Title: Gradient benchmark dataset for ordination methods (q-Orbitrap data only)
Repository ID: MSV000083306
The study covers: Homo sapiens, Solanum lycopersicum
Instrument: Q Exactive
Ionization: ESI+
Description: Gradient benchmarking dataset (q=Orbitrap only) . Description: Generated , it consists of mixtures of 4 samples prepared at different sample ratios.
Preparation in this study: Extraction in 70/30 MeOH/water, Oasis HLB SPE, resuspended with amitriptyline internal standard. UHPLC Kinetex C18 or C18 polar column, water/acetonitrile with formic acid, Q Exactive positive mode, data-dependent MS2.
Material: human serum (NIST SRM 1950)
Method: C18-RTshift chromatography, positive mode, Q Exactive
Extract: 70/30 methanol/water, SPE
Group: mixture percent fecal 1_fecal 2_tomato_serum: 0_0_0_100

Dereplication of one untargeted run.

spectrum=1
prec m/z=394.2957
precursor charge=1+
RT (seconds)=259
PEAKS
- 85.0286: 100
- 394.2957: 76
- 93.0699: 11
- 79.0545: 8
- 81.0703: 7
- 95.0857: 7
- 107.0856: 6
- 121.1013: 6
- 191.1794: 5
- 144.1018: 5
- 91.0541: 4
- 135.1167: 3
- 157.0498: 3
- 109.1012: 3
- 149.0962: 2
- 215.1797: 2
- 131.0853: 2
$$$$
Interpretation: Ion formula C23H40NO4+; adduct and structure open.
Assigned peaks: 79.0545: C6H7+ | 81.0703: C6H9+ | 85.0286: C4H5O2+ | 93.0699: C7H9+ | 95.0857: C7H11+ | 107.0856: C8H11+ | 121.1013: C9H13+ | 144.1018: C7H14NO2+ | 191.1794: C14H23+ | 394.2957: C23H40NO4+ (precursor)

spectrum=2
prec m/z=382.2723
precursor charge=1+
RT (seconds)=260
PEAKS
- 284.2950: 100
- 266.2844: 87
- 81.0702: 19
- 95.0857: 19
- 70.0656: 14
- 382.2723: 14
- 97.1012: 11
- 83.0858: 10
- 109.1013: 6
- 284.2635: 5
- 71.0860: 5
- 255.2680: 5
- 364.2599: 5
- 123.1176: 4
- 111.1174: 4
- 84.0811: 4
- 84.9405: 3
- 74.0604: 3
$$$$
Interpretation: [M+H]+ of C18H40NO5P. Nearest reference: SPBP 18:0;O2; the fit is partial.
Assigned peaks: 74.0604: C3H8NO+ | 81.0702: C6H9+ | 95.0857: C7H11+ | 255.2680: C17H35O+ | 284.2950: C18H38NO+ (H3PO4 lost) | 382.2723: C18H41NO5P+ (precursor)

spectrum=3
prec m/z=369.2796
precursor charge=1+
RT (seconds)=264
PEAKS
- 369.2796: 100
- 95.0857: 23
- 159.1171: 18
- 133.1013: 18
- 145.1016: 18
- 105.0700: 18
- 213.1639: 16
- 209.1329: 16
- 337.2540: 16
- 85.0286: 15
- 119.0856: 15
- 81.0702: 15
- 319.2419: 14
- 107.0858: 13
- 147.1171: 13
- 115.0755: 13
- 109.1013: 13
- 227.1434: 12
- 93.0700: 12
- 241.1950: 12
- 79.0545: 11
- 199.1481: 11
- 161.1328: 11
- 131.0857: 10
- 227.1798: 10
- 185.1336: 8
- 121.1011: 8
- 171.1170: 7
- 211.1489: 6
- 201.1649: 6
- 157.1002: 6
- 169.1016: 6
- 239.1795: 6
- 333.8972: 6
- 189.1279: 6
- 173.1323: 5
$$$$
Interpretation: Ion C25H37O2+, likely [M+H-2H2O]+ of C25H40O4; structure open.
Assigned peaks: 79.0545: C6H7+ | 81.0702: C6H9+ | 85.0286: C4H5O2+ | 93.0700: C7H9+ | 95.0857: C7H11+ | 105.0700: C8H9+ | 107.0858: C8H11+ | 109.1013: C8H13+ | 115.0755: C6H11O2+ | 119.0856: C9H11+ | 121.1011: C9H13+ | 131.0857: C10H11+ | 133.1013: C10H13+ | 145.1016: C11H13+ | 147.1171: C11H15+ | 159.1171: C12H15+ | 161.1328: C12H17+ | 169.1016: C13H13+ | 171.1170: C13H15+ | 173.1323: C13H17+ | 185.1336: C14H17+ | 189.1279: C13H17O+ | 199.1481: C15H19+ | 201.1649: C15H21+ | 209.1329: C16H17+ | 211.1489: C16H19+ | 213.1639: C16H21+ | 227.1434: C16H19O+ | 227.1798: C17H23+ | 239.1795: C18H23+ | 241.1950: C18H25+ | 319.2419: C24H31+ (CH6O2 lost) | 337.2540: C24H33O+ (CH4O lost) | 369.2796: C25H37O2+ (precursor)

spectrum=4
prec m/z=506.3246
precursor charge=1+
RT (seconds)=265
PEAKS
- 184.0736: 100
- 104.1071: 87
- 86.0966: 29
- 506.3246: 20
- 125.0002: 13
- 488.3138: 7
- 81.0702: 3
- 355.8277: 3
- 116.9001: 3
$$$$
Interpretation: Level 3: LPC 17:2 | C25H48NO7P | [M+H]+.
Assigned peaks: 86.0966: C5H12N+ | 104.1071: C5H14NO+ | 125.0002: C2H6O4P+ | 184.0736: C5H15NO4P+ | 488.3138: C25H47NO6P+ (H2O lost) | 506.3246: C25H49NO7P+ (precursor)

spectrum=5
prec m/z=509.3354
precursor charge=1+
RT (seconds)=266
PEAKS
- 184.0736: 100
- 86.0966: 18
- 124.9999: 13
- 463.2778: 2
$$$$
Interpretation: Ion formula C24H50N2O7P+; adduct and structure open.
Assigned peaks: 86.0966: C5H12N+ | 124.9999: C2H6O4P+ | 184.0736: C5H15NO4P+
Possible structures for C24H49N2O7P [M+H]+ (probability): 14% CCCCCCCCCCCCCCCC(=O)NC(COP(=O)([O-])OCC[N+](C)(C)C)C(=O)O | 86% not listed

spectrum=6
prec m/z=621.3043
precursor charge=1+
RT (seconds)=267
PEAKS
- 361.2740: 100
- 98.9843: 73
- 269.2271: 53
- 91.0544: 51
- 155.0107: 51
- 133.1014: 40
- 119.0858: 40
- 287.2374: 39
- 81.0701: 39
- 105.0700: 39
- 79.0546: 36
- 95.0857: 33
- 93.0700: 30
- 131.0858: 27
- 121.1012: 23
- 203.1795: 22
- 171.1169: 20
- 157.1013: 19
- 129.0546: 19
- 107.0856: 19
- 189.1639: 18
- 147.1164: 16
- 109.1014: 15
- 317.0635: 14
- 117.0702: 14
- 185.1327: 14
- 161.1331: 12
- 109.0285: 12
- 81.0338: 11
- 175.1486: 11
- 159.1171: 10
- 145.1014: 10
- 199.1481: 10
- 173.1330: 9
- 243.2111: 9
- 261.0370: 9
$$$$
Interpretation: Lipid LPI 20:4 (C29H49O12P, [M+H]+); chains and positions are not fixed.
Assigned peaks: 79.0546: C6H7+ | 81.0338: C5H5O+ | 81.0701: C6H9+ | 91.0544: C7H7+ | 93.0700: C7H9+ | 95.0857: C7H11+ | 98.9843: H4O4P+ | 105.0700: C8H9+ | 107.0856: C8H11+ | 109.0285: C6H5O2+ | 109.1014: C8H13+ | 117.0702: C9H9+ | 119.0858: C9H11+ | 121.1012: C9H13+ | 129.0546: C6H9O3+ | 131.0858: C10H11+ | 133.1014: C10H13+ | 145.1014: C11H13+ | 147.1164: C11H15+ | 155.0107: C3H8O5P+ | 157.1013: C12H13+ | 159.1171: C12H15+ | 161.1331: C12H17+ | 171.1169: C13H15+ | 173.1330: C13H17+ | 175.1486: C13H19+ | 185.1327: C14H17+ | 189.1639: C14H21+ | 199.1481: C15H19+ | 203.1795: C15H23+ | 243.2111: C18H27+ | 261.0370: C6H14O9P+ | 269.2271: C20H29+ | 287.2374: C20H31O+ | 317.0635: C9H18O10P+ | 361.2740: C23H37O3+

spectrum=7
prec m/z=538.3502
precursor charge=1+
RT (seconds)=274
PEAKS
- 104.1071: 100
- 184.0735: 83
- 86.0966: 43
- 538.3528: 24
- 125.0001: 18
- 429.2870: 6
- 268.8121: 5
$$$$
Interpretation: Lipid LPC 18:1;O (C26H52NO8P, [M+H]+); chains and positions are not fixed.
Assigned peaks: 86.0966: C5H12N+ | 104.1071: C5H14NO+ | 125.0001: C2H6O4P+ | 184.0735: C5H15NO4P+ | 538.3528: C26H53NO8P+ (precursor)

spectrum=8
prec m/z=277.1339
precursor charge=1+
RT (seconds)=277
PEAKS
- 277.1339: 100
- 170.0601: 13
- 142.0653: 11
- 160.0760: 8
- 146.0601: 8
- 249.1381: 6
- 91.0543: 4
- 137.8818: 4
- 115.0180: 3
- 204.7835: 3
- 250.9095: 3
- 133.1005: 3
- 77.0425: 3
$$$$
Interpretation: Ion formula C18H17N2O+; adduct and structure open.
Assigned peaks: 91.0543: C7H7+ | 133.1005: C10H13+ | 142.0653: C10H8N+ | 146.0601: C9H8NO+ | 160.0760: C10H10NO+ | 170.0601: C11H8NO+ | 249.1381: C17H17N2+ (CO lost) | 277.1339: C18H17N2O+ (precursor)

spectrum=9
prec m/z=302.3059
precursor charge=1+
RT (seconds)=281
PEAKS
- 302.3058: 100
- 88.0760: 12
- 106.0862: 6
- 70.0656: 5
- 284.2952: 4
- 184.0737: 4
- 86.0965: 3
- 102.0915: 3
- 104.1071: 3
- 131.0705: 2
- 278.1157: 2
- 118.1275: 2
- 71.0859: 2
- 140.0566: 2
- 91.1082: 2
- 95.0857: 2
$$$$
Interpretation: Level 4: C18H39NO2 | [M+H]+.
Assigned peaks: 70.0656: C4H8N+ | 71.0859: C5H11+ | 86.0965: C5H12N+ | 88.0760: C4H10NO+ | 95.0857: C7H11+ | 102.0915: C5H12NO+ | 104.1071: C5H14NO+ | 106.0862: C4H12NO2+ | 284.2952: C18H38NO+ (H2O lost) | 302.3058: C18H40NO2+ (precursor)

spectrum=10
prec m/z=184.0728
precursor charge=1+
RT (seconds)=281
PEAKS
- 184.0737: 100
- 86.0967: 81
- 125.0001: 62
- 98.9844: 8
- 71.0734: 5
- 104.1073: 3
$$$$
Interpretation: Ion formula C5H15NO4P+; adduct and structure open. May be an in-source fragment.
Assigned peaks: 86.0967: C5H12N+ (H3PO4 lost) | 98.9844: H4O4P+ (C5H11N lost) | 125.0001: C2H6O4P+ (C3H9N lost) | 184.0737: C5H15NO4P+ (precursor)

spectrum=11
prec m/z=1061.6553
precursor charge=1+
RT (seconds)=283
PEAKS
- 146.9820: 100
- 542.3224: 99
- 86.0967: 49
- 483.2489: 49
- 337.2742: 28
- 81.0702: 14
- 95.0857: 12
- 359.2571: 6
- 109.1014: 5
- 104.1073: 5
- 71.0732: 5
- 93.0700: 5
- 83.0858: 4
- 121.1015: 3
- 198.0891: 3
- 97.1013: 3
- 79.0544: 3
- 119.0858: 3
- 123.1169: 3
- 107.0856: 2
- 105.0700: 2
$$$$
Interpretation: Ion formula C52H100N2NaO14P2+; adduct and structure open.
Assigned peaks: 81.0702: C6H9+ | 83.0858: C6H11+ | 86.0967: C5H12N+ | 93.0700: C7H9+ | 95.0857: C7H11+ | 104.1073: C5H14NO+ | 109.1014: C8H13+ | 146.9820: C2H5NaO4P+ | 359.2571: C21H36NaO3+

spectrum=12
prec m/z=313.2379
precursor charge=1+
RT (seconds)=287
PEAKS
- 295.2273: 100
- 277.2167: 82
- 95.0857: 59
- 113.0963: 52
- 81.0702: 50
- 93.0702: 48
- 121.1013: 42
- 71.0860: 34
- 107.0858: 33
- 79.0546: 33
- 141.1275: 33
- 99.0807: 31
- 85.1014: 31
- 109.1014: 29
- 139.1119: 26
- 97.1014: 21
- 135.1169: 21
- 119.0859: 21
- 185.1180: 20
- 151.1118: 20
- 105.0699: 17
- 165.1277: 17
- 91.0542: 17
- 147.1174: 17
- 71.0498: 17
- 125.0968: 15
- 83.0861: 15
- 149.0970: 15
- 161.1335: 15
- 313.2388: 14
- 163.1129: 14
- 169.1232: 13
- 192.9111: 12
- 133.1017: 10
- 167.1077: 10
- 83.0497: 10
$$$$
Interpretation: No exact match. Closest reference: FA 18:1;O2 ([M+H-H2O]+ 297.2424), shifted by +15.9949 (+O). That gives C18H33O4+. Suggests an extra oxygen (hydroxylated or oxidized form). The link is tentative.
Assigned peaks: 71.0498: C4H7O+ | 71.0860: C5H11+ | 79.0546: C6H7+ | 81.0702: C6H9+ | 83.0497: C5H7O+ | 83.0861: C6H11+ | 85.1014: C6H13+ | 91.0542: C7H7+ | 93.0702: C7H9+ | 95.0857: C7H11+ | 97.1014: C7H13+ | 99.0807: C6H11O+ | 105.0699: C8H9+ | 107.0858: C8H11+ | 109.1014: C8H13+ | 113.0963: C7H13O+ | 119.0859: C9H11+ | 121.1013: C9H13+ | 125.0968: C8H13O+ | 133.1017: C10H13+ | 135.1169: C10H15+ | 139.1119: C9H15O+ | 147.1174: C11H15+ | 149.0970: C10H13O+ | 151.1118: C10H15O+ | 161.1335: C12H17+ | 163.1129: C11H15O+ | 165.1277: C11H17O+ | 167.1077: C10H15O2+ | 169.1232: C10H17O2+ | 277.2167: C18H29O2+ (2 H2O lost) | 295.2273: C18H31O3+ (H2O lost) | 313.2388: C18H33O4+ (precursor)

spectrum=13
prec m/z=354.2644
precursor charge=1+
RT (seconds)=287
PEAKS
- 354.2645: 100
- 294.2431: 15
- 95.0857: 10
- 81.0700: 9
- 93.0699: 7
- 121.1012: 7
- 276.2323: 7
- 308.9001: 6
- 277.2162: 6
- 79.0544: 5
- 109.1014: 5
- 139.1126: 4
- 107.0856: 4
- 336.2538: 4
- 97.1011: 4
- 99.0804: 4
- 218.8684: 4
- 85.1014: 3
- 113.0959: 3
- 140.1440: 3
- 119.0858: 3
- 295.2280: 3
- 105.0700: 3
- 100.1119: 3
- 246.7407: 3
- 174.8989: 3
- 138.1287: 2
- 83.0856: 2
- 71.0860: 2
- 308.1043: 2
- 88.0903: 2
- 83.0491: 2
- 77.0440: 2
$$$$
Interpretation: Ion formula C20H36NO4+; adduct and structure open.
Assigned peaks: 71.0860: C5H11+ | 79.0544: C6H7+ | 81.0700: C6H9+ | 83.0491: C5H7O+ | 83.0856: C6H11+ | 85.1014: C6H13+ | 93.0699: C7H9+ | 95.0857: C7H11+ | 97.1011: C7H13+ | 99.0804: C6H11O+ | 100.1119: C6H14N+ | 105.0700: C8H9+ | 107.0856: C8H11+ | 109.1014: C8H13+ | 113.0959: C7H13O+ | 119.0858: C9H11+ | 121.1012: C9H13+ | 138.1287: C9H16N+ | 139.1126: C9H15O+ | 140.1440: C9H18N+ | 276.2323: C18H30NO+ (C2H6O3 lost) | 277.2162: C18H29O2+ (C2H7NO2 lost) | 294.2431: C18H32NO2+ (C2H4O2 lost) | 295.2280: C18H31O3+ (C2H5NO lost) | 336.2538: C20H34NO3+ (H2O lost) | 354.2645: C20H36NO4+ (precursor)

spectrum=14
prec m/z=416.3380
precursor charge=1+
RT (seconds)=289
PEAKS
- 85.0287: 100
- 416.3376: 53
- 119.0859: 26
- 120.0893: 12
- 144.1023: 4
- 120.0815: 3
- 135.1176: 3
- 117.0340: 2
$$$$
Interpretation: Level 3: CAR 16:0;O | C23H45NO5 | [M+H]+. Only the carbons, unsaturation and extra oxygens of the chain are known.
Assigned peaks: 85.0287: C4H5O2+ | 119.0859: C9H11+ | 416.3376: C23H46NO5+ (precursor)

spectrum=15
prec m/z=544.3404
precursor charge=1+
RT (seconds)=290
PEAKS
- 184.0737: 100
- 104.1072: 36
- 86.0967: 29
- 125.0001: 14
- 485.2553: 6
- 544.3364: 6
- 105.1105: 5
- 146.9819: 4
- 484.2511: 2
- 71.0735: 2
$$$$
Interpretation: Lipid LPC 20:4 (C28H50NO7P, [M+H]+); chains and positions are not fixed.
Assigned peaks: 86.0967: C5H12N+ | 104.1072: C5H14NO+ | 125.0001: C2H6O4P+ | 184.0737: C5H15NO4P+ | 544.3364: C28H51NO7P+ (precursor)

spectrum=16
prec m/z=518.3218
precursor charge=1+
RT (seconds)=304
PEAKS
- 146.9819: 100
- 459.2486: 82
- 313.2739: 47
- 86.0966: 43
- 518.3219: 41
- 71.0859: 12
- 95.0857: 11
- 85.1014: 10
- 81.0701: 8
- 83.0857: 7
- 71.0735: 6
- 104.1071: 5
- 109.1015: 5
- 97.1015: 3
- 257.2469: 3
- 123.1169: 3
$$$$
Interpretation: Ion formula C24H50NNaO7P+; adduct and structure open. Likely class: Glycerophospholipids. May be an in-source fragment.
Assigned peaks: 71.0859: C5H11+ | 81.0701: C6H9+ | 83.0857: C6H11+ | 85.1014: C6H13+ | 86.0966: C5H12N+ | 95.0857: C7H11+ | 104.1071: C5H14NO+ | 109.1015: C8H13+ | 146.9819: C2H5NaO4P+ | 313.2739: C19H37O3+ | 459.2486: C21H41NaO7P+ (C3H9N lost) | 518.3219: C24H50NNaO7P+ (precursor)

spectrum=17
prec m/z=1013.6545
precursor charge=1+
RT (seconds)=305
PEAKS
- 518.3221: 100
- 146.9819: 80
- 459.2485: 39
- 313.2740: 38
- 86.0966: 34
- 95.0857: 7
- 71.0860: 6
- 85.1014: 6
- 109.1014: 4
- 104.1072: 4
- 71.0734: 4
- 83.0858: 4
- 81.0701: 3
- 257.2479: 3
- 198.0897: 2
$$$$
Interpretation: Ion formula C48H100N2NaO14P2+; adduct and structure open. Likely class: Glycerophospholipids.
Assigned peaks: 71.0860: C5H11+ | 85.1014: C6H13+ | 86.0966: C5H12N+ | 95.0857: C7H11+ | 104.1072: C5H14NO+ | 109.1014: C8H13+ | 146.9819: C2H5NaO4P+ | 518.3221: C24H50NNaO7P+

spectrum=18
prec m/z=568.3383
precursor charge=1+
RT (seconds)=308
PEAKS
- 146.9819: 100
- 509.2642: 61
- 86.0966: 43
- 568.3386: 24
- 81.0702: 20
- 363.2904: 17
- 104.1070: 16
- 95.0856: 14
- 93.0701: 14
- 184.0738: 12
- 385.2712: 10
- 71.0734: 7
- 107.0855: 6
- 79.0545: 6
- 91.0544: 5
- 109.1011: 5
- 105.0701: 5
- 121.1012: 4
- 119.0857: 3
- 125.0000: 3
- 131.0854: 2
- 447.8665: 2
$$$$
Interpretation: Lipid LPC 20:3 (C28H52NO7P, [M+Na]+); chains and positions are not fixed.
Assigned peaks: 79.0545: C6H7+ | 81.0702: C6H9+ | 86.0966: C5H12N+ | 91.0544: C7H7+ | 93.0701: C7H9+ | 95.0856: C7H11+ | 104.1070: C5H14NO+ | 105.0701: C8H9+ | 107.0855: C8H11+ | 109.1011: C8H13+ | 121.1012: C9H13+ | 146.9819: C2H5NaO4P+ | 363.2904: C23H39O3+ | 509.2642: C25H43NaO7P+ (C3H9N lost) | 568.3386: C28H52NNaO7P+ (precursor)
